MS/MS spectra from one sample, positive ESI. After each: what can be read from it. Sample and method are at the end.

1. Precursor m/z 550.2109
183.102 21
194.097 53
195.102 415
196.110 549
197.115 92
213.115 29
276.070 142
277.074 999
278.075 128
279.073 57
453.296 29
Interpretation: Not annotated. RT = 316 s

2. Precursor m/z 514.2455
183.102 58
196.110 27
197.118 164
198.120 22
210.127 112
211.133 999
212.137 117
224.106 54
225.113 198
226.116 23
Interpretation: No annotation. RT = 327 s

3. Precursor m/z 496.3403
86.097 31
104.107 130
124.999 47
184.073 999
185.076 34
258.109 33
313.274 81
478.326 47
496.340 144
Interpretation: Level 3: LPC 16:0 | C24H50NO7P | [M+H]+. RT = 392 s

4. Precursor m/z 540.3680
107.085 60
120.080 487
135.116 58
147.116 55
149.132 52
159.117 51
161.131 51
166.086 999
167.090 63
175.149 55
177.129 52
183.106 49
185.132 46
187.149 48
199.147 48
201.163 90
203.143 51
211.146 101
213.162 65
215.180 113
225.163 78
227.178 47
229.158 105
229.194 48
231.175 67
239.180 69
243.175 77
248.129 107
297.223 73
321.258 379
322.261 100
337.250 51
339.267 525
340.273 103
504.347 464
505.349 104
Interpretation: Main product ions: 339.267 C24H35O+, 166.086 C9H12NO2+. Level 2: Phe-DCA | C33H49NO5 | [M+H]+ | c1ccc(CC(NC(=O)CCC(C)C2CCC3C4CCC5CC(O)CCC5(C)C4CC(O)C23C)C(=O)O)cc1 The isomer Phenylalanine conjugated chenodeoxycholic acid (CC(CCC(=O)NC(Cc1ccccc1)C(=O)O)C1CCC2C3C(O)CC4CC(O)CCC4(C)C3CCC12C) fits about as well. RT = 377 s

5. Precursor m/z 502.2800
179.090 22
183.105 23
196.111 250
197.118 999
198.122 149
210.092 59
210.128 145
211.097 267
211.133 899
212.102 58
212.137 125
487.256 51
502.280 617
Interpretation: Not annotated. RT = 296 s

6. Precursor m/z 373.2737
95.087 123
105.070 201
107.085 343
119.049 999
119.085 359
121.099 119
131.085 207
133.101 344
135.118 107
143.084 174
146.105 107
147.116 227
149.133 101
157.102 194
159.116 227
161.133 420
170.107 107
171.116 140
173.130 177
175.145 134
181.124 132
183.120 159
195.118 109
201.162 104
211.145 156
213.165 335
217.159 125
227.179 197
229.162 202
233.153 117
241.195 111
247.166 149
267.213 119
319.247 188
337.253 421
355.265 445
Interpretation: Peaks explained: 337.253 C24H33O+, 119.049 C8H7O+. Ion formula C24H37O3+; adduct and structure open. Class: Steroids and steroid derivatives. Possibly formed in the source. RT = 361 s

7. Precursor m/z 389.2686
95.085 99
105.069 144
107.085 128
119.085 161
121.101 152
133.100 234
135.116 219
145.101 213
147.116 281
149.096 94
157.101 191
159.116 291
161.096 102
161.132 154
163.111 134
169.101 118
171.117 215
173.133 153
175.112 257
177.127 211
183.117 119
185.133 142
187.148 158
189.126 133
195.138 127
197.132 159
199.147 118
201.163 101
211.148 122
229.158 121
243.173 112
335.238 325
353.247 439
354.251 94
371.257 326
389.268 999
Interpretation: Assigned ions: 371.257 C24H35O3+, 353.247 C24H33O2+, 335.238 C24H31O+, 159.116 C12H15+. Ion formula C24H37O4+; adduct and structure open. Class: Steroids and steroid derivatives. Possibly formed in the source. RT = 310 s

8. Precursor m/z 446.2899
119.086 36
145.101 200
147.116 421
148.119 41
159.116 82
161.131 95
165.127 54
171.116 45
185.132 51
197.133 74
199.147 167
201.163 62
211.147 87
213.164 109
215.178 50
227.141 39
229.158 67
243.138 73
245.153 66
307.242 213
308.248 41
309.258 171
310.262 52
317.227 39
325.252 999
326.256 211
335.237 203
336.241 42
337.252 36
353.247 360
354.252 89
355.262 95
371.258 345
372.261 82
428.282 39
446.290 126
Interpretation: Ion C26H40NO5+; neutral C26H39NO5, RDBE 8; structure open. RT = 306 s

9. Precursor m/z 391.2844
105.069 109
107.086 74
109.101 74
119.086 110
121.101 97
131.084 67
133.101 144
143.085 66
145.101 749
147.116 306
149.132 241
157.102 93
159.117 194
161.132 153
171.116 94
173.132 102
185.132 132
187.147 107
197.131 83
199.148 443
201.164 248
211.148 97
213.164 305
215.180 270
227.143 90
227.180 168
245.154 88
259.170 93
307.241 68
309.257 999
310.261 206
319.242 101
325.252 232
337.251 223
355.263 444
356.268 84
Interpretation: Putatively 12-Ketolithocholic acid (C24H38O4, [M+H]+): CC(CCC(=O)O)C1CCC2C3CCC4CC(O)CCC4(C)C3CC(=O)C12C. RT = 341 s

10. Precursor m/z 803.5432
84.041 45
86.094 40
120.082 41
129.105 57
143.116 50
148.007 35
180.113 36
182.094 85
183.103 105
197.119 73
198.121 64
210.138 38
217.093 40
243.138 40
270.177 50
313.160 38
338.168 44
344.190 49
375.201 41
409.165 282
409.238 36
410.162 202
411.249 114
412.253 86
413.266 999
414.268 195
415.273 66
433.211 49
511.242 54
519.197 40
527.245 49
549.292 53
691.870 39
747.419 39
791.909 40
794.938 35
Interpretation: Ion formula C48H76NaO8+; adduct and structure open. RT = 332 s

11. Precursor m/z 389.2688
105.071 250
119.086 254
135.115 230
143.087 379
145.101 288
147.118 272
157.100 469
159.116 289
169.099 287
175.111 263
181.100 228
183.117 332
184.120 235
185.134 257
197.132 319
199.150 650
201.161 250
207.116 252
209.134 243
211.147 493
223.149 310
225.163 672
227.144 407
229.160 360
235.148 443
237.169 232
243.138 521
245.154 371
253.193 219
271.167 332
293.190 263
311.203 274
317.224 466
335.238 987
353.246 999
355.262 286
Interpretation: Ion formula C24H37O4+; adduct and structure open. Class: Steroids and steroid derivatives. Possibly formed in the source. RT = 294 s

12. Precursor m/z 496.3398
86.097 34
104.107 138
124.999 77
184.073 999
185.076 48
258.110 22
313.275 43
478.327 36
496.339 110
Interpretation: Lipid: LPC 16:0 (C24H50NO7P, [M+H]+). The spectrum gives chain length, not branching or attachment site. RT = 394 s

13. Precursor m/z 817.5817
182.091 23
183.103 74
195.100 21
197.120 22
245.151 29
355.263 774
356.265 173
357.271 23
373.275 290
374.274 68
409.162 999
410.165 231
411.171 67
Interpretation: Fragment formulas: 409.162 C24H25O6+, 355.263 C24H35O2+. Ion formula C48H81O10+; adduct and structure open. RT = 314 s.
Ranked candidates for C24H40O5 [2M+H]+: 30% cholic acid, CC(CCC(=O)O)C1CCC2C3C(O)CC4CC(O)CCC4(C)C3CC(O)C12C; 6% avicholic acid, CC(CCC(=O)O)C1C(O)CC2C3C(O)CC4CC(O)CCC4(C)C3CCC21C; 5% 1,3,12-Trihydroxycholan-24-oic acid, CC(CCC(=O)O)C1CCC2C3CCC4CC(O)CC(O)C4(C)C3CC(O)C12C; 4% Cygnocholic acid, CC(CCC(=O)O)C1CC(O)C2C3C(O)CC4CC(O)CCC4(C)C3CCC12C; 3% 6a,12a-Dihydroxylithocholic acid, CC(CCC(=O)O)C1CCC2C3CC(O)C4CC(O)CCC4(C)C3CC(O)C12C; 52% other

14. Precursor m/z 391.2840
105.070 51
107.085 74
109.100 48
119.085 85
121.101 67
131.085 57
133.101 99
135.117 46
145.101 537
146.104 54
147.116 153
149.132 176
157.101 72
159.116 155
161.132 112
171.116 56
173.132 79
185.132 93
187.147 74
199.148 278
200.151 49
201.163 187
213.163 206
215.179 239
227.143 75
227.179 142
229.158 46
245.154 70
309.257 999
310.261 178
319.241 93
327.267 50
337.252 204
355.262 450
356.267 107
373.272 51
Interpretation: Losses: H4O2 (two waters) to 355.262. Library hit: 12-Ketolithocholic acid; C24H38O4; [M+H]+; CC(CCC(=O)O)C1CCC2C3CCC4CC(O)CCC4(C)C3CC(=O)C12C. RT = 339 s

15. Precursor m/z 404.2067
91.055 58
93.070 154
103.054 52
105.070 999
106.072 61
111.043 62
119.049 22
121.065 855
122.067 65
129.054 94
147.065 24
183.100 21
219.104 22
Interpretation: C22H30NO6+; most likely C22H26O6 as [M+NH4]+. No structure assigned. RT = 317 s.
Ranked candidates for C22H26O6 [M+NH4]+: 47% Cc1ccc(C2OC3COC(c4ccc(C)cc4)OC3C(C(O)CO)O2)cc1; 9% Cc1ccc(C2OCC(C(O)C(O)C3COC(c4ccc(C)cc4)O3)O2)cc1; 4% Cc1ccccc1C1OC2COC(c3ccccc3C)OC2C(C(O)CO)O1; 3% Cc1ccc(C2OCC(C3OC(c4ccc(C)cc4)OC3C(O)CO)O2)cc1; 37% other

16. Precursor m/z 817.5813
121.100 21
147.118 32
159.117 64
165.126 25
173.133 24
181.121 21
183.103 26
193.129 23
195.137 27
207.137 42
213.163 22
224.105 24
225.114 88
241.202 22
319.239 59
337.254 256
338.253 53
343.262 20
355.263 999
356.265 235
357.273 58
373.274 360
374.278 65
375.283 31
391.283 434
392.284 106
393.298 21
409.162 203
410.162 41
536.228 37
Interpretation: Fragment formulas: 391.283 C24H39O4+, 373.274 C24H37O3+, 355.263 C24H35O2+. Ion formula C48H81O10+; adduct and structure open. Class: Steroids and steroid derivatives. RT = 302 s

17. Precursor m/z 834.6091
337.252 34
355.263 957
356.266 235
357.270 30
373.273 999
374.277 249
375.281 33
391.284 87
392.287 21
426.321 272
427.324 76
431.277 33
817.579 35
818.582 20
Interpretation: Ion formula C48H84NO10+; adduct and structure open. Class: Steroids and steroid derivatives. RT = 312 s

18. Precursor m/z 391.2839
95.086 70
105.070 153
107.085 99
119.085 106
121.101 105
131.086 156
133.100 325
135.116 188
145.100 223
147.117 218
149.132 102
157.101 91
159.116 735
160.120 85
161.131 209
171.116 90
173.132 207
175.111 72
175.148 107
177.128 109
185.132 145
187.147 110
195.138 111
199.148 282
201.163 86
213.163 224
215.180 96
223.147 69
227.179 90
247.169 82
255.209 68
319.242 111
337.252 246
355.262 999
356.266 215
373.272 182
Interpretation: Fragment formulas: 355.262 C24H35O2+, 159.116 C12H15+. Ion formula C24H39O4+; adduct and structure open. Class: Steroids and steroid derivatives. RT = 299 s

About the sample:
Organism: Mus musculus
Acquired on: impact
Sample metadata: material: caecum tissue; health: healthy; method: C18 RP-UHPLC, Bruker Maxis Impact, positive ESI; extract: methanol-water (1:1)
Title: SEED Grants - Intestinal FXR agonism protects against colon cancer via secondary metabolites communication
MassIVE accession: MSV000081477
